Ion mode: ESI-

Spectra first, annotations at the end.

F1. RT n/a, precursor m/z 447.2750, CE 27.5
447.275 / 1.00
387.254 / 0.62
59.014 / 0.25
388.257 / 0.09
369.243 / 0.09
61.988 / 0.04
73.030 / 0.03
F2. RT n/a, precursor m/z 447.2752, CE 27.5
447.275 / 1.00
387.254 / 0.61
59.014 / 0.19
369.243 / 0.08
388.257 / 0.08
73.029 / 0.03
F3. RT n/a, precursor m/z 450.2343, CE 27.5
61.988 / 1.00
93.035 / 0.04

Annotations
F1 (447.2750): Ion formula C26H39O6-; adduct and structure open. Class: Steroids and steroid derivatives. Confidence 0.94.
Annotated peaks: 447.275 C26H39O6- precursor | 387.254 C24H35O4- (loss of C2H4O2) | 369.243 C24H33O3- (loss of C2H6O3) | 73.030 C3H5O2- | 59.014 C2H3O2-
F2 (447.2752): Ion formula C26H39O6-; adduct and structure open. Class: Steroids and steroid derivatives. Confidence 0.94.
Annotated peaks: 447.275 C26H39O6- precursor | 387.254 C24H35O4- (loss of C2H4O2) | 369.243 C24H33O3- (loss of C2H6O3) | 73.029 C3H5O2- | 59.014 C2H3O2-
F3 (450.2343): Formula only (level 4): ion C20H36NO10-; adduct uncertain.
Annotated peaks: 93.035 C6H5O-
